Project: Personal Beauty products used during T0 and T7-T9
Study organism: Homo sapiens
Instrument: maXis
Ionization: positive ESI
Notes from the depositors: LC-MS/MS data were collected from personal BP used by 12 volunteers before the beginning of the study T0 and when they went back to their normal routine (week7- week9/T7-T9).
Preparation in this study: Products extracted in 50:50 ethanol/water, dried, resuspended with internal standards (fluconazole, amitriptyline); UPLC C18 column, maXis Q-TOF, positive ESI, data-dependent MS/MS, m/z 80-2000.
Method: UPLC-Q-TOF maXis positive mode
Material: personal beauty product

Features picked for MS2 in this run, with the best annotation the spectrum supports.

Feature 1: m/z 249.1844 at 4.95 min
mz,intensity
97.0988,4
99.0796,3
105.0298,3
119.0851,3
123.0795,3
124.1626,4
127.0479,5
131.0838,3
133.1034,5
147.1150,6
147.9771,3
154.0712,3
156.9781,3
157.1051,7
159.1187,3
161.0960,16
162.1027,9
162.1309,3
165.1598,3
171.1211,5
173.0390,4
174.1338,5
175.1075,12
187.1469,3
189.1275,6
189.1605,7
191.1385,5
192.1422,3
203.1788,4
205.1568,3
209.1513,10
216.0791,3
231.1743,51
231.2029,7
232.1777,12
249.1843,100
Ion formula C16H25O2+; adduct and structure open. Estimated probability 0.94.
Peak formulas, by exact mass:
99.0796 C6H11O+
119.0851 C9H11+
123.0795 C8H11O+
161.0960 C11H13O+ loss of C5H12O
187.1469 C14H19+ loss of C2H6O2
189.1275 C13H17O+ loss of C3H8O
203.1788 C15H23+ loss of CH2O2
205.1568 C14H21O+ loss of C2H4O
231.1743 C16H23O+ loss of H2O
249.1843 C16H25O2+ (precursor)

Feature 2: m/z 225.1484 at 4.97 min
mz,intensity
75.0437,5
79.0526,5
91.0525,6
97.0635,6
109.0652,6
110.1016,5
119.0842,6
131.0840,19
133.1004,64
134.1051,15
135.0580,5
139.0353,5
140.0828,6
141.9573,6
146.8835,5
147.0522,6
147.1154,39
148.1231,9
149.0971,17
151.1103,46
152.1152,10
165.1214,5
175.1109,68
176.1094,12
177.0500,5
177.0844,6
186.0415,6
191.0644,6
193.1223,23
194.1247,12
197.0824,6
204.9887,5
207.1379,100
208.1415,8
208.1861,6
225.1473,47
Ion formula C13H21O3+; adduct and structure open. Estimated probability 1.00.
Peak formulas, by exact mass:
75.0437 C3H7O2+
97.0635 C6H9O+
109.0652 C7H9O+
119.0842 C9H11+
131.0840 C10H11+ loss of C3H10O3
133.1004 C10H13+ loss of C3H8O3
147.1154 C11H15+ loss of C2H6O3
149.0971 C10H13O+ loss of C3H8O2
151.1103 C10H15O+ loss of C3H6O2
175.1109 C12H15O+ loss of CH6O2
193.1223 C12H17O2+ loss of CH4O
207.1379 C13H19O2+ loss of H2O
225.1473 C13H21O3+ (precursor)

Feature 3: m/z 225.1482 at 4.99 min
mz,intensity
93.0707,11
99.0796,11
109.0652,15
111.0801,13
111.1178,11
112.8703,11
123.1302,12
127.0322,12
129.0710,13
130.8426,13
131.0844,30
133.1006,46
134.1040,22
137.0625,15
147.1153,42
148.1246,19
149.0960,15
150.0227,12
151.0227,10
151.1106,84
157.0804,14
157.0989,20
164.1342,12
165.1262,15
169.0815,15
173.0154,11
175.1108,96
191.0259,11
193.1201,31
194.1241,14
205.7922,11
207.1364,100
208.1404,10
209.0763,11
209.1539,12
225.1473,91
Ion formula C13H21O3+; adduct and structure open. Estimated probability 1.00.
Peak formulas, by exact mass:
93.0707 C7H9+
99.0796 C6H11O+
109.0652 C7H9O+
111.0801 C7H11O+
111.1178 C8H15+
129.0710 C10H9+ loss of C3H12O3
131.0844 C10H11+ loss of C3H10O3
133.1006 C10H13+ loss of C3H8O3
147.1153 C11H15+ loss of C2H6O3
149.0960 C10H13O+ loss of C3H8O2
151.1106 C10H15O+ loss of C3H6O2
165.1262 C11H17O+ loss of C2H4O2
175.1108 C12H15O+ loss of CH6O2
207.1364 C13H19O2+ loss of H2O
225.1473 C13H21O3+ (precursor)

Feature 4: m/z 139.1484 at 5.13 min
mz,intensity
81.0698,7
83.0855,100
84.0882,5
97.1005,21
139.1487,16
Ion formula C10H19+; adduct and structure open. Estimated probability 1.00.
Structure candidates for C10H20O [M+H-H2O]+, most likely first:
0.04 2,7-dimethyloct-6-en-2-ol, CC(C)=CCCCC(C)(C)O
0.04 1,2,4,4-tetramethylcyclohexan-1-ol, CC1CC(C)(C)CCC1(C)O
0.04 Menthol(-), CC1CCC(C(C)C)C(O)C1
0.88 something else
Peak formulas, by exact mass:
81.0698 C6H9+ loss of C4H10
83.0855 C6H11+ loss of C4H8
97.1005 C7H13+ loss of C3H6
139.1487 C10H19+ (precursor)

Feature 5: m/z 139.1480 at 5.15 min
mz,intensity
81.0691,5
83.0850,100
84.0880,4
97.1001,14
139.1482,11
Ion formula C10H19+; adduct and structure open. Estimated probability 1.00.
Structure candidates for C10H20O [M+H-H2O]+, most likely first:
0.04 2,7-dimethyloct-6-en-2-ol, CC(C)=CCCCC(C)(C)O
0.04 1,2,4,4-tetramethylcyclohexan-1-ol, CC1CC(C)(C)CCC1(C)O
0.04 Menthol(-), CC1CCC(C(C)C)C(O)C1
0.88 something else
Peak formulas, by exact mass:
81.0691 C6H9+ loss of C4H10
83.0850 C6H11+ loss of C4H8
97.1001 C7H13+ loss of C3H6
139.1482 C10H19+ (precursor)

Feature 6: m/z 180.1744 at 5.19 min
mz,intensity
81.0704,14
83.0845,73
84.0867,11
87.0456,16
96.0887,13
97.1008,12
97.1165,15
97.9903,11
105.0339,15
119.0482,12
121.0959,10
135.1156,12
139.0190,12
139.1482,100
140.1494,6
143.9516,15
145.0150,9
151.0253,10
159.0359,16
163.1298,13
Ion formula C12H22N+; adduct and structure open. Estimated probability 0.96.
Peak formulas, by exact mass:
81.0704 C6H9+ loss of C6H13N
83.0845 C6H11+ loss of C6H11N
97.1008 C7H13+ loss of C5H9N
135.1156 C10H15+ loss of C2H7N
139.1482 C10H19+ loss of C2H3N

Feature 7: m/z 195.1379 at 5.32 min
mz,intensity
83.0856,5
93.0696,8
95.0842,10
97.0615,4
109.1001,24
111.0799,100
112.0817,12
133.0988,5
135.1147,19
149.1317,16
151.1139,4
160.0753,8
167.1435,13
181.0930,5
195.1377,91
Ion formula C12H19O2+; adduct and structure open. Estimated probability 1.00.
Peak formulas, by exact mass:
83.0856 C6H11+
93.0696 C7H9+
95.0842 C7H11+
109.1001 C8H13+ loss of C4H6O2
111.0799 C7H11O+ loss of C5H8O
149.1317 C11H17+ loss of CH2O2
167.1435 C11H19O+ loss of CO
195.1377 C12H19O2+ (precursor)

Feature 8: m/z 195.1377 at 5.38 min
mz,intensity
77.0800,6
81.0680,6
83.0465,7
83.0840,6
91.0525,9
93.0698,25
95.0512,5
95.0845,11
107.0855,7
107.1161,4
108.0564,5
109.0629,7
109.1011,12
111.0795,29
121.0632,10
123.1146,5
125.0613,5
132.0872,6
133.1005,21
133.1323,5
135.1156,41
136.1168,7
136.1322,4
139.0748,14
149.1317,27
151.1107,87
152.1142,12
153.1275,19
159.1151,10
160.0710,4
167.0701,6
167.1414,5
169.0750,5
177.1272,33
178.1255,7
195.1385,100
Ion formula C12H19O2+; adduct and structure open. Estimated probability 1.00.
Peak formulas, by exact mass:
93.0698 C7H9+
95.0845 C7H11+
107.0855 C8H11+ loss of C4H8O2
109.1011 C8H13+ loss of C4H6O2
111.0795 C7H11O+ loss of C5H8O
121.0632 C8H9O+ loss of C4H10O
133.1005 C10H13+ loss of C2H6O2
135.1156 C10H15+ loss of C2H4O2
139.0748 C8H11O2+ loss of C4H8
149.1317 C11H17+ loss of CH2O2
151.1107 C10H15O+ loss of C2H4O
153.1275 C10H17O+ loss of C2H2O
167.1414 C11H19O+ loss of CO
177.1272 C12H17O+ loss of H2O
195.1385 C12H19O2+ (precursor)

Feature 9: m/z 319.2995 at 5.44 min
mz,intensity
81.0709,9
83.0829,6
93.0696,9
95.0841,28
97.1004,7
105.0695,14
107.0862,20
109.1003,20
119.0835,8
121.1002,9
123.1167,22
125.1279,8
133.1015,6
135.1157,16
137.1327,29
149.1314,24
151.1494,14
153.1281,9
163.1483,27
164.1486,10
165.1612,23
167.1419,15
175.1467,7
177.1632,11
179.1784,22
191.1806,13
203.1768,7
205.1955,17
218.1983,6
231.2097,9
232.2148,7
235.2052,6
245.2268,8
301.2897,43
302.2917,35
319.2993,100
Ion formula C22H39O+; adduct and structure open. Estimated probability 1.00.
Peak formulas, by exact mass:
81.0709 C6H9+
93.0696 C7H9+
95.0841 C7H11+
97.1004 C7H13+
105.0695 C8H9+
107.0862 C8H11+
109.1003 C8H13+
121.1002 C9H13+
123.1167 C9H15+
133.1015 C10H13+
135.1157 C10H15+
137.1327 C10H17+
149.1314 C11H17+
151.1494 C11H19+
153.1281 C10H17O+
163.1483 C12H19+
167.1419 C11H19O+
175.1467 C13H19+
177.1632 C13H21+
179.1784 C13H23+
191.1806 C14H23+
205.1955 C15H25+
231.2097 C17H27+ loss of C5H12O
235.2052 C16H27O+ loss of C6H12
245.2268 C18H29+ loss of C4H10O
301.2897 C22H37+ loss of H2O
319.2993 C22H39O+ (precursor)

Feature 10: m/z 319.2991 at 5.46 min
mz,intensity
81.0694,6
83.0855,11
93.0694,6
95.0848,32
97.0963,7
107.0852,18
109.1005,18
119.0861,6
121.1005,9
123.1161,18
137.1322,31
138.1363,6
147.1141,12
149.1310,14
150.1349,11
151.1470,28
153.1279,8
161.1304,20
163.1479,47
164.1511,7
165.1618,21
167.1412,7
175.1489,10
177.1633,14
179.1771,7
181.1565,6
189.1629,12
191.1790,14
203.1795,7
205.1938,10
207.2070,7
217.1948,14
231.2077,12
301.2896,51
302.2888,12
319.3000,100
Ion formula C22H39O+; adduct and structure open. Estimated probability 1.00.
Peak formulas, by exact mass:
81.0694 C6H9+
83.0855 C6H11+
93.0694 C7H9+
95.0848 C7H11+
107.0852 C8H11+
109.1005 C8H13+
119.0861 C9H11+
121.1005 C9H13+
123.1161 C9H15+
137.1322 C10H17+
149.1310 C11H17+
151.1470 C11H19+
153.1279 C10H17O+
163.1479 C12H19+
175.1489 C13H19+
177.1633 C13H21+
189.1629 C14H21+
191.1790 C14H23+
203.1795 C15H23+
205.1938 C15H25+
217.1948 C16H25+
301.2896 C22H37+ loss of H2O
319.3000 C22H39O+ (precursor)

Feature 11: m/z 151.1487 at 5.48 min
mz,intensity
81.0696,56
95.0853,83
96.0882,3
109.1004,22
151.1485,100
Ion formula C11H19+; adduct and structure open. Estimated probability 1.00.
Peak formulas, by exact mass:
81.0696 C6H9+ loss of C5H10
95.0853 C7H11+ loss of C4H8
109.1004 C8H13+ loss of C3H6
151.1485 C11H19+ (precursor)

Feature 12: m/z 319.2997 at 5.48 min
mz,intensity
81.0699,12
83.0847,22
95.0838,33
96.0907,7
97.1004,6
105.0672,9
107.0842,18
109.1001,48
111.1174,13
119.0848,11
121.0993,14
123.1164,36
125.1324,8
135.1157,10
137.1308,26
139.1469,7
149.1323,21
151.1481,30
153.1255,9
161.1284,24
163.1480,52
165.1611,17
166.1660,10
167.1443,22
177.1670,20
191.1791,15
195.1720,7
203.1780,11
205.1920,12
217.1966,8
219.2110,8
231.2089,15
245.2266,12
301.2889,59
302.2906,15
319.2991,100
Ion formula C22H39O+; adduct and structure open. Estimated probability 1.00.
Peak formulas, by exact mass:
81.0699 C6H9+
83.0847 C6H11+
97.1004 C7H13+
107.0842 C8H11+
109.1001 C8H13+
111.1174 C8H15+
119.0848 C9H11+
123.1164 C9H15+
125.1324 C9H17+
135.1157 C10H15+
139.1469 C10H19+
149.1323 C11H17+
151.1481 C11H19+
163.1480 C12H19+
167.1443 C11H19O+
191.1791 C14H23+
203.1780 C15H23+
217.1966 C16H25+
219.2110 C16H27+
231.2089 C17H27+ loss of C5H12O
245.2266 C18H29+ loss of C4H10O
301.2889 C22H37+ loss of H2O
319.2991 C22H39O+ (precursor)

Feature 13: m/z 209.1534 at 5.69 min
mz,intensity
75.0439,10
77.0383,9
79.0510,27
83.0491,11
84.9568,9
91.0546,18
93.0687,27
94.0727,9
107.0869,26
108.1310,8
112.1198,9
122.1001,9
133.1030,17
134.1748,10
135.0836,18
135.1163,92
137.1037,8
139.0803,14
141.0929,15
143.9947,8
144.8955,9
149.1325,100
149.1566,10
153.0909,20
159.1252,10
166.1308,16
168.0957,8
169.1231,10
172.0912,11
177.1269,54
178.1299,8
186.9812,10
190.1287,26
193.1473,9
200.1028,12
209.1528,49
Ion formula C13H21O2+; adduct and structure open. Estimated probability 1.00.
Structure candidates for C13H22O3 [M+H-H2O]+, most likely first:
0.24 Methyl dihydrojasmonate, CCCCCC1C(=O)CCC1CC(=O)OC
0.76 something else
Peak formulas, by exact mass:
75.0439 C3H7O2+
77.0383 C6H5+
83.0491 C5H7O+
91.0546 C7H7+
93.0687 C7H9+
135.1163 C10H15+ loss of C3H6O2
149.1325 C11H17+ loss of C2H4O2
153.0909 C9H13O2+ loss of C4H8
169.1231 C10H17O2+ loss of C3H4
177.1269 C12H17O+ loss of CH4O
209.1528 C13H21O2+ (precursor)

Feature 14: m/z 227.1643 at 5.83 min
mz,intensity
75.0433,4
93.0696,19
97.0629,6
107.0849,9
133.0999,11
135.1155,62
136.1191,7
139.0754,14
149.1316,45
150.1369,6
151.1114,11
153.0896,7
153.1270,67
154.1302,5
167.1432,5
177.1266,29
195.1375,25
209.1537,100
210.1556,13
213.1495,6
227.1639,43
Ion formula C13H23O3+; adduct and structure open. Estimated probability 1.00.
Peak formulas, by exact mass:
75.0433 C3H7O2+
93.0696 C7H9+
107.0849 C8H11+
133.0999 C10H13+ loss of C3H10O3
135.1155 C10H15+ loss of C3H8O3
139.0754 C8H11O2+ loss of C5H12O
149.1316 C11H17+ loss of C2H6O3
151.1114 C10H15O+ loss of C3H8O2
153.0896 C9H13O2+ loss of C4H10O
153.1270 C10H17O+ loss of C3H6O2
167.1432 C11H19O+ loss of C2H4O2
177.1266 C12H17O+ loss of CH6O2
195.1375 C12H19O2+ loss of CH4O
209.1537 C13H21O2+ loss of H2O
213.1495 C12H21O3+ loss of CH2
227.1639 C13H23O3+ (precursor)

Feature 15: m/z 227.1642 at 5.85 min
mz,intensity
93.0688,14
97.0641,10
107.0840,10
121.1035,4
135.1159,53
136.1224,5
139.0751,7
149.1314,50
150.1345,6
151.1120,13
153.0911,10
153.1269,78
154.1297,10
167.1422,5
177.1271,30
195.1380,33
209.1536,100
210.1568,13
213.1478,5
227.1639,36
Ion formula C13H23O3+; adduct and structure open. Estimated probability 1.00.
Peak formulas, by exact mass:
93.0688 C7H9+
97.0641 C6H9O+
107.0840 C8H11+
135.1159 C10H15+ loss of C3H8O3
139.0751 C8H11O2+ loss of C5H12O
149.1314 C11H17+ loss of C2H6O3
151.1120 C10H15O+ loss of C3H8O2
153.0911 C9H13O2+ loss of C4H10O
153.1269 C10H17O+ loss of C3H6O2
167.1422 C11H19O+ loss of C2H4O2
177.1271 C12H17O+ loss of CH6O2
195.1380 C12H19O2+ loss of CH4O
209.1536 C13H21O2+ loss of H2O
213.1478 C12H21O3+ loss of CH2
227.1639 C13H23O3+ (precursor)

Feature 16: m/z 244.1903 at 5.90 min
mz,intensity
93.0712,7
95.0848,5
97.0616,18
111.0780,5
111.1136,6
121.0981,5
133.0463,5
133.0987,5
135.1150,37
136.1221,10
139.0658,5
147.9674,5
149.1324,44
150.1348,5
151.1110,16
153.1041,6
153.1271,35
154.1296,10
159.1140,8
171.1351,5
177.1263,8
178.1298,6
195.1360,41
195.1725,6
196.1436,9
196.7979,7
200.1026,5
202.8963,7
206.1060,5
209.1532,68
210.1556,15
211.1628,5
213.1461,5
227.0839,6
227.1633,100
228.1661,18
Ion formula C13H26NO3+; adduct and structure open. Estimated probability 0.97.
Peak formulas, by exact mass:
93.0712 C7H9+
95.0848 C7H11+
149.1324 C11H17+ loss of C2H9NO3
151.1110 C10H15O+ loss of C3H11NO2
153.1271 C10H17O+ loss of C3H9NO2
177.1263 C12H17O+ loss of CH9NO2
195.1360 C12H19O2+ loss of CH7NO
209.1532 C13H21O2+ loss of H2O + NH3
227.1633 C13H23O3+ loss of NH3

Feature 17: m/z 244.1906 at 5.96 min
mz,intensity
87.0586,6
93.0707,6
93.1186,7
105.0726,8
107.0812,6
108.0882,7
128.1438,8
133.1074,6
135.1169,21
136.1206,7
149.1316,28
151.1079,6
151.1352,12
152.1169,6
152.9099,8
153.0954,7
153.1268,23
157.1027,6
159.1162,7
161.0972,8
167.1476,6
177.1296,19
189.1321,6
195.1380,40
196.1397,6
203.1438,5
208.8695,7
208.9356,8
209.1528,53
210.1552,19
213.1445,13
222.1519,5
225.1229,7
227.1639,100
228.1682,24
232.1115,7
Ion formula C13H26NO3+; adduct and structure open. Estimated probability 0.98.
Structure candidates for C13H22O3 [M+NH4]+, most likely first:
0.24 Methyl dihydrojasmonate, CCCCCC1C(=O)CCC1CC(=O)OC
0.76 something else
Peak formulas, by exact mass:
93.0707 C7H9+
128.1438 C8H18N+
135.1169 C10H15+
149.1316 C11H17+ loss of C2H9NO3
153.1268 C10H17O+ loss of C3H9NO2
159.1162 C12H15+ loss of CH11NO3
195.1380 C12H19O2+ loss of CH7NO
209.1528 C13H21O2+ loss of H2O + NH3
227.1639 C13H23O3+ loss of NH3

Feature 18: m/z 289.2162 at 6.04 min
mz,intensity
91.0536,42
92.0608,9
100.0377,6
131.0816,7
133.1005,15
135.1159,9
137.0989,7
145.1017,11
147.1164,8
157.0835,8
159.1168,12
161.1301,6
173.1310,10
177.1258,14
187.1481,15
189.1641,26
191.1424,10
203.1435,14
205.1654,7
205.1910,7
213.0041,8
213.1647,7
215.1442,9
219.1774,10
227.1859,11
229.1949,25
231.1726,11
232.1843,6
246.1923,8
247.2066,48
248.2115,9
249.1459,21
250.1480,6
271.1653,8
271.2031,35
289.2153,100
Ion formula C19H29O2+; adduct and structure open. Estimated probability 0.99.
Peak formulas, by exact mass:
91.0536 C7H7+
133.1005 C10H13+
135.1159 C10H15+
145.1017 C11H13+
147.1164 C11H15+
159.1168 C12H15+
173.1310 C13H17+
177.1258 C12H17O+
187.1481 C14H19+
189.1641 C14H21+
191.1424 C13H19O+ loss of C6H10O
203.1435 C14H19O+ loss of C5H10O
213.1647 C16H21+ loss of C3H8O2
215.1442 C15H19O+ loss of C4H10O
229.1949 C17H25+ loss of C2H4O2
231.1726 C16H23O+ loss of C3H6O
247.2066 C17H27O+ loss of C2H2O
271.2031 C19H27O+ loss of H2O
289.2153 C19H29O2+ (precursor)
